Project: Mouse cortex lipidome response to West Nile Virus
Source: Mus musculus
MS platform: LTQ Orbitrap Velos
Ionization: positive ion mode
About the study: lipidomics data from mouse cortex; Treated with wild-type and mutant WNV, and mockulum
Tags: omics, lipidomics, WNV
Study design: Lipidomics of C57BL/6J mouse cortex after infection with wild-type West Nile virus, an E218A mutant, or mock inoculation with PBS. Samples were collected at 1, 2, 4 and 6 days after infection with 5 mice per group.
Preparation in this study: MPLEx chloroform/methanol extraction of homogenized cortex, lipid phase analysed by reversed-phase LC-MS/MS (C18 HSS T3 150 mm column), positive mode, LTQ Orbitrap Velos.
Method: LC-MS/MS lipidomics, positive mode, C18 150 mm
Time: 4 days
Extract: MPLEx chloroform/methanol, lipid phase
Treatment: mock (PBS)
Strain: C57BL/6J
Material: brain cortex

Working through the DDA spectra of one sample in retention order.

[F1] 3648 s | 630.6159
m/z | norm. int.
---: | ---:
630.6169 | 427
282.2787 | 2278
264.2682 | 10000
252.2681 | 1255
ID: Head-group and chain ions give ceramide: Cer 18:1;O2/24:1, C42H81NO3, [M+H-H2O]+.
Fragment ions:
630.6169 C42H80NO2+ (precursor)
282.2787 C18H36NO+
264.2682 C18H34N+
252.2681 C17H34N+

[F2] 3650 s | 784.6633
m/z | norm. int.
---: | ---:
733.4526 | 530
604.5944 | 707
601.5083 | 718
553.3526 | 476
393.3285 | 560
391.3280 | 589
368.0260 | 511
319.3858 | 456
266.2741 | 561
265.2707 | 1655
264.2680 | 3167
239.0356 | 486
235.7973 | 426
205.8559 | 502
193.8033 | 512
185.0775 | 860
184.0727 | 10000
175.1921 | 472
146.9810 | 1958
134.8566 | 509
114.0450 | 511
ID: Lipid: HexCer 18:1;O2/22:0 (C46H89NO8, [M+H]+).
Fragment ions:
264.2680 C18H34N+

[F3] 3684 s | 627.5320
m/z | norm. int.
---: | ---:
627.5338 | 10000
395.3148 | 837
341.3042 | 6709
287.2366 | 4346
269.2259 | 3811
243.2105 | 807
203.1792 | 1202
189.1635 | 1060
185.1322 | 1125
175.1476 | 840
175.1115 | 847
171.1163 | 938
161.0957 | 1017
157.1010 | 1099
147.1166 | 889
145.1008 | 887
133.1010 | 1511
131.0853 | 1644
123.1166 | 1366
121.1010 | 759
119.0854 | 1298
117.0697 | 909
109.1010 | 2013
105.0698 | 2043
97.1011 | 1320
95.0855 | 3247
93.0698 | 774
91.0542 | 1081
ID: C41H71O4+; most likely C41H72O5 as [M+H-H2O]+. No structure assigned.
Fragment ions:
627.5338 C41H71O4+ (precursor)
395.3148 C24H43O4+
341.3042 C21H41O3+
287.2366 C20H31O+
269.2259 C20H29+
243.2105 C18H27+
203.1792 C15H23+
189.1635 C14H21+
185.1322 C14H17+
175.1476 C13H19+
175.1115 C12H15O+
171.1163 C13H15+
161.0957 C11H13O+
157.1010 C12H13+
147.1166 C11H15+
145.1008 C11H13+
133.1010 C10H13+
131.0853 C10H11+
123.1166 C9H15+
121.1010 C9H13+
119.0854 C9H11+
117.0697 C9H9+
109.1010 C8H13+
105.0698 C8H9+
97.1011 C7H13+
95.0855 C7H11+
93.0698 C7H9+
91.0542 C7H7+

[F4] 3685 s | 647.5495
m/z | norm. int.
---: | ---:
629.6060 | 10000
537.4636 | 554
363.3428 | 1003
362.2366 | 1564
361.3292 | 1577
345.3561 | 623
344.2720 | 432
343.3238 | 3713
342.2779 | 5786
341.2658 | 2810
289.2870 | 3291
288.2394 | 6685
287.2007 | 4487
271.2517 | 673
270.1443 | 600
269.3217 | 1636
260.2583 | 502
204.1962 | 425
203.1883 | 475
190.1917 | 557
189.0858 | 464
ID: No annotation.

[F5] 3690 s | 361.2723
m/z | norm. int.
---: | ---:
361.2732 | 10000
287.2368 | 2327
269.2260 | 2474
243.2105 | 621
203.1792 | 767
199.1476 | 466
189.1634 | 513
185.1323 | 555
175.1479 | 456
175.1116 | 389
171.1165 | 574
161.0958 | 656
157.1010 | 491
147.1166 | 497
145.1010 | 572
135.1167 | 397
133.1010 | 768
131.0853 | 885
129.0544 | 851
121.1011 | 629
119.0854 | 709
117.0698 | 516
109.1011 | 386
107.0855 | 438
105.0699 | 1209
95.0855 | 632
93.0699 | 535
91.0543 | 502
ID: Ion formula C23H37O3+; adduct and structure open.
Fragment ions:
361.2732 C23H37O3+ (precursor)
287.2368 C20H31O+ (loss of C3H6O2)
269.2260 C20H29+ (loss of C3H8O3)
243.2105 C18H27+ (loss of C5H10O3)
203.1792 C15H23+ (loss of C8H14O3)
199.1476 C15H19+ (loss of C8H18O3)
189.1634 C14H21+ (loss of C9H16O3)
185.1323 C14H17+ (loss of C9H20O3)
175.1479 C13H19+ (loss of C10H18O3)
175.1116 C12H15O+ (loss of C11H22O2)
171.1165 C13H15+ (loss of C10H22O3)
161.0958 C11H13O+
157.1010 C12H13+
147.1166 C11H15+
145.1010 C11H13+
135.1167 C10H15+
133.1010 C10H13+
131.0853 C10H11+
129.0544 C6H9O3+
121.1011 C9H13+
119.0854 C9H11+
117.0698 C9H9+
109.1011 C8H13+
107.0855 C8H11+
105.0699 C8H9+
95.0855 C7H11+
93.0699 C7H9+
91.0543 C7H7+

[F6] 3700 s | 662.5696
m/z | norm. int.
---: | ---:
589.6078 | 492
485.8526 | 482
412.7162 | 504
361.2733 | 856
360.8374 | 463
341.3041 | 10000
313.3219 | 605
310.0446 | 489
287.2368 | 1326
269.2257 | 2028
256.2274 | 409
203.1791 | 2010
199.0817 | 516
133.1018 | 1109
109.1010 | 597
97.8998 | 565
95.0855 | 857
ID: Tentative: DG 18:0_20:4 (C41H72O5, [M+NH4]+).
Fragment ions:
361.2733 C23H37O3+
341.3041 C21H41O3+
287.2368 C20H31O+
269.2257 C20H29+
203.1791 C15H23+
133.1018 C10H13+
109.1010 C8H13+
95.0855 C7H11+

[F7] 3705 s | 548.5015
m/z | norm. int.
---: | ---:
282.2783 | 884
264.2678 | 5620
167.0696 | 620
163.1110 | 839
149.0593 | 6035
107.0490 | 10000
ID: ceramide; Cer 18:1;O2/17:2; C35H65NO3; [M+H]+.
Fragment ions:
282.2783 C18H36NO+
264.2678 C18H34N+
167.0696 C9H11O3+
163.1110 C11H15O+
149.0593 C9H9O2+
107.0490 C7H7O+

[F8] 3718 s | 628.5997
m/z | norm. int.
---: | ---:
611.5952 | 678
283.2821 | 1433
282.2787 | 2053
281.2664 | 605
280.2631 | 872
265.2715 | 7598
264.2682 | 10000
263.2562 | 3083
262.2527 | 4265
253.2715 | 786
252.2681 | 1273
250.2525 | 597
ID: Lipid: Cer 42:3;O2 (C42H79NO3, [M+H-H2O]+).
Fragment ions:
282.2787 C18H36NO+
280.2631 C18H34NO+
264.2682 C18H34N+
262.2527 C18H32N+
252.2681 C17H34N+
250.2525 C17H32N+

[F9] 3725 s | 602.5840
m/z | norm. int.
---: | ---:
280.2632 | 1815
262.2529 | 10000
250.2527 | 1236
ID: Ion formula C40H76NO2+; adduct and structure open.
Fragment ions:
280.2632 C18H34NO+
262.2529 C18H32N+
250.2527 C17H32N+

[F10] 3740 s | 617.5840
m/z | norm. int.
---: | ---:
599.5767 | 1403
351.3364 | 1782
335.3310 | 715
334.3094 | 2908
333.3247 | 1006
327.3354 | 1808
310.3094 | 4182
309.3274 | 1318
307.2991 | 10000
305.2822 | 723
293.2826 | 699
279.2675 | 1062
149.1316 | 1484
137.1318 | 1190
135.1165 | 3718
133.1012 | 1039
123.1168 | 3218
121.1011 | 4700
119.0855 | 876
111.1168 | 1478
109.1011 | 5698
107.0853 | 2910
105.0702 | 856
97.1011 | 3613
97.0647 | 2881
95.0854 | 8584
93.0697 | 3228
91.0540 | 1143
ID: Level 4: C41H76O3 | [M+H]+.
Fragment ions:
599.5767 C41H75O2+ (loss of H2O)
335.3310 C23H43O+
307.2991 C21H39O+
305.2822 C21H37O+
293.2826 C20H37O+
279.2675 C19H35O+
149.1316 C11H17+
137.1318 C10H17+
135.1165 C10H15+
133.1012 C10H13+
123.1168 C9H15+
121.1011 C9H13+
119.0855 C9H11+
111.1168 C8H15+
109.1011 C8H13+
107.0853 C8H11+
105.0702 C8H9+
97.1011 C7H13+
97.0647 C6H9O+
95.0854 C7H11+
93.0697 C7H9+
91.0540 C7H7+

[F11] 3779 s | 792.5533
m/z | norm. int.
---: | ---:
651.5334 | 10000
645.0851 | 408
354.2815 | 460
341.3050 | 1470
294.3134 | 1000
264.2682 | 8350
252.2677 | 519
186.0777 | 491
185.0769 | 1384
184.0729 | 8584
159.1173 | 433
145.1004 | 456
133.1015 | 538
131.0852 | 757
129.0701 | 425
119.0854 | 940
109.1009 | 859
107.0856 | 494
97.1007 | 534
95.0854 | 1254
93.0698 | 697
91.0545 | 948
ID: Ion formula C45H79NO8P+; adduct and structure open. Likely class: Glycerophospholipids.
Fragment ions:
651.5334 C43H71O4+ (loss of C2H8NO4P)
341.3050 C21H41O3+
264.2682 C18H34N+
252.2677 C17H34N+
184.0729 C5H15NO4P+
159.1173 C12H15+
145.1004 C11H13+
133.1015 C10H13+
131.0852 C10H11+
129.0701 C10H9+
119.0854 C9H11+
109.1009 C8H13+
107.0856 C8H11+
97.1007 C7H13+
95.0854 C7H11+
93.0698 C7H9+
91.0545 C7H7+

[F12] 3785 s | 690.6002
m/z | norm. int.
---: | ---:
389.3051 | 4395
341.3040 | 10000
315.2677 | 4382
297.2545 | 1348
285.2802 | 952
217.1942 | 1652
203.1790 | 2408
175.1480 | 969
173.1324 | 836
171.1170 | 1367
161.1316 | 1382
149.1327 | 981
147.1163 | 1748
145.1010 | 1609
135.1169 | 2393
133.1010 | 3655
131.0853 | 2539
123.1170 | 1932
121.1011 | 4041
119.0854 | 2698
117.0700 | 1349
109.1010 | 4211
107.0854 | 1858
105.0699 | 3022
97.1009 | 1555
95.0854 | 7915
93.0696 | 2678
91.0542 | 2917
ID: Tentative composition C43H80NO5+.
Fragment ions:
389.3051 C25H41O3+
341.3040 C21H41O3+
315.2677 C22H35O+
217.1942 C16H25+
203.1790 C15H23+
175.1480 C13H19+
173.1324 C13H17+
171.1170 C13H15+
161.1316 C12H17+
149.1327 C11H17+
147.1163 C11H15+
145.1010 C11H13+
135.1169 C10H15+
133.1010 C10H13+
131.0853 C10H11+
123.1170 C9H15+
121.1011 C9H13+
119.0854 C9H11+
117.0700 C9H9+
109.1010 C8H13+
107.0854 C8H11+
105.0699 C8H9+
97.1009 C7H13+
95.0854 C7H11+
93.0696 C7H9+
91.0542 C7H7+

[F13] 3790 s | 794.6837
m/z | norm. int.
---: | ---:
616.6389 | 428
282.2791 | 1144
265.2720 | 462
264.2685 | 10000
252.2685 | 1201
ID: C48H92NO7+; most likely C48H93NO8 as [M+H-H2O]+. No structure assigned.
Fragment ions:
616.6389 C42H82NO+ (loss of C6H10O6)
282.2791 C18H36NO+
264.2685 C18H34N+
252.2685 C17H34N+

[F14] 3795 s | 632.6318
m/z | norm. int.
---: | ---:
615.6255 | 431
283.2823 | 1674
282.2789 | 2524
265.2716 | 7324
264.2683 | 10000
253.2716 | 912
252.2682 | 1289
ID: Fragments are those of a ceramide. Mass fits Cer 18:1;O2/24:0, C42H83NO3, as [M+H-H2O]+. Double-bond positions are not determined.
Fragment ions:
282.2789 C18H36NO+
264.2683 C18H34N+
252.2682 C17H34N+

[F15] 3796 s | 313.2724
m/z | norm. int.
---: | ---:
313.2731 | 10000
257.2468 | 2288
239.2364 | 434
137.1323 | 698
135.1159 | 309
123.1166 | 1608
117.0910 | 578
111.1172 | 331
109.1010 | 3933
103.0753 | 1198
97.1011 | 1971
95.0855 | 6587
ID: Ion formula C19H37O3+; adduct and structure open.
Fragment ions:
313.2731 C19H37O3+ (precursor)
257.2468 C16H33O2+ (loss of C3H4O)
239.2364 C16H31O+ (loss of C3H6O2)
137.1323 C10H17+ (loss of C9H20O3)
135.1159 C10H15+ (loss of C9H22O3)
123.1166 C9H15+ (loss of C10H22O3)
117.0910 C6H13O2+ (loss of C13H24O)
111.1172 C8H15+
109.1010 C8H13+
103.0753 C5H11O2+
97.1011 C7H13+
95.0855 C7H11+

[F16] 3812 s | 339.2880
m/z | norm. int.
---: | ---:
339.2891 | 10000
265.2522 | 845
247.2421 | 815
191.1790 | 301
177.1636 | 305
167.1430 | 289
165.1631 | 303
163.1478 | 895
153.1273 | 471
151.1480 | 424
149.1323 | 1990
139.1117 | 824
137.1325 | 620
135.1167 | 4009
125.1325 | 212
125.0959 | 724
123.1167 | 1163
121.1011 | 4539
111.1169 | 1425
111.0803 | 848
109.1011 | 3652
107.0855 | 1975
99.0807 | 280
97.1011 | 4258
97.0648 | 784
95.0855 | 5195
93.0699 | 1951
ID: Ion formula C21H39O3+; adduct and structure open.
Fragment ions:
339.2891 C21H39O3+ (precursor)
265.2522 C18H33O+ (loss of C3H6O2)
247.2421 C18H31+ (loss of C3H8O3)
191.1790 C14H23+ (loss of C7H16O3)
177.1636 C13H21+ (loss of C8H18O3)
167.1430 C11H19O+ (loss of C10H20O2)
165.1631 C12H21+ (loss of C9H18O3)
163.1478 C12H19+ (loss of C9H20O3)
153.1273 C10H17O+ (loss of C11H22O2)
151.1480 C11H19+ (loss of C10H20O3)
149.1323 C11H17+ (loss of C10H22O3)
139.1117 C9H15O+
137.1325 C10H17+
135.1167 C10H15+
125.1325 C9H17+
125.0959 C8H13O+
123.1167 C9H15+
121.1011 C9H13+
111.1169 C8H15+
111.0803 C7H11O+
109.1011 C8H13+
107.0855 C8H11+
99.0807 C6H11O+
97.1011 C7H13+
97.0648 C6H9O+
95.0855 C7H11+
93.0699 C7H9+

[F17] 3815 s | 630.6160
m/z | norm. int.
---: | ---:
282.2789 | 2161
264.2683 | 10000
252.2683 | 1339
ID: Fragments are those of a ceramide. Mass fits Cer 18:1;O2/24:1, C42H81NO3, as [M+H-H2O]+.
Fragment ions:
282.2789 C18H36NO+
264.2683 C18H34N+
252.2683 C17H34N+

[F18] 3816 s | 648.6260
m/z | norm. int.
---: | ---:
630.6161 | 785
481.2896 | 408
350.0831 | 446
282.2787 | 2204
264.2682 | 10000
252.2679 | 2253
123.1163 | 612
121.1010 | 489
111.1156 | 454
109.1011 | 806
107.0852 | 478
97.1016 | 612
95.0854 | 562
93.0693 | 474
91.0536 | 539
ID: Lipid: Cer 18:1;O2/24:1 (C42H81NO3, [M+H]+). Double-bond positions are not determined.
Fragment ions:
630.6161 C42H80NO2+ (loss of H2O)
282.2787 C18H36NO+
264.2682 C18H34N+
252.2679 C17H34N+
123.1163 C9H15+
121.1010 C9H13+
109.1011 C8H13+
107.0852 C8H11+
97.1016 C7H13+
95.0854 C7H11+
93.0693 C7H9+
91.0536 C7H7+

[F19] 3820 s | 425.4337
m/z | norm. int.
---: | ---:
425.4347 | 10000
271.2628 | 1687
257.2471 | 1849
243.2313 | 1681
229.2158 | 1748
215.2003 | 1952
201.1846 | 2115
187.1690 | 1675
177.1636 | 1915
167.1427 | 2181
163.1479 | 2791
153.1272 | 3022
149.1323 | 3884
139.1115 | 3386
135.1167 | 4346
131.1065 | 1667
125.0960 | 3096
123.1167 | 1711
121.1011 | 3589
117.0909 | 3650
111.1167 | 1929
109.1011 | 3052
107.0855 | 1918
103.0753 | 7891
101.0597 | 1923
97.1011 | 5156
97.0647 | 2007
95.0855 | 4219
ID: Ion formula C28H57O2+; adduct and structure open.
Fragment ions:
425.4347 C28H57O2+ (precursor)
271.2628 C17H35O2+ (loss of C11H22)
257.2471 C16H33O2+ (loss of C12H24)
243.2313 C15H31O2+ (loss of C13H26)
229.2158 C14H29O2+ (loss of C14H28)
215.2003 C13H27O2+
201.1846 C12H25O2+
187.1690 C11H23O2+
177.1636 C13H21+
167.1427 C11H19O+
163.1479 C12H19+
153.1272 C10H17O+
149.1323 C11H17+
139.1115 C9H15O+
135.1167 C10H15+
131.1065 C7H15O2+
125.0960 C8H13O+
123.1167 C9H15+
121.1011 C9H13+
117.0909 C6H13O2+
111.1167 C8H15+
109.1011 C8H13+
107.0855 C8H11+
103.0753 C5H11O2+
101.0597 C5H9O2+
97.1011 C7H13+
97.0647 C6H9O+
95.0855 C7H11+

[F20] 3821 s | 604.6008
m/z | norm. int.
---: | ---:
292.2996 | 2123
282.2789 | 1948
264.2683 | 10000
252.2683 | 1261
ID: [M+H-H2O]+ of Cer 18:1;O2/22:0, C40H79NO3 (rule-based lipid annotation).
Fragment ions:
292.2996 C20H38N+
282.2789 C18H36NO+
264.2683 C18H34N+
252.2683 C17H34N+

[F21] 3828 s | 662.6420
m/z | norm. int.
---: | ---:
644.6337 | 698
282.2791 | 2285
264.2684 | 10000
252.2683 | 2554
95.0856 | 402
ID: Cer 18:1;O2/25:1, C43H83NO3, [M+H]+; ceramide by its class-specific fragments. Double-bond positions are not determined.
Fragment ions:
644.6337 C43H82NO2+ (loss of H2O)
282.2791 C18H36NO+
264.2684 C18H34N+
252.2683 C17H34N+
95.0856 C7H11+

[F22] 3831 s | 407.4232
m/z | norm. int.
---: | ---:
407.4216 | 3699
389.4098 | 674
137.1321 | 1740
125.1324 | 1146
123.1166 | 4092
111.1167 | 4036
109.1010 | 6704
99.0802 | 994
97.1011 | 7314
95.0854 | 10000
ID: C28H55O+; most likely C28H54O as [M+H]+. No structure assigned.
Fragment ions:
407.4216 C28H55O+ (precursor)
137.1321 C10H17+
125.1324 C9H17+
123.1166 C9H15+
111.1167 C8H15+
109.1010 C8H13+
99.0802 C6H11O+
97.1011 C7H13+
95.0854 C7H11+
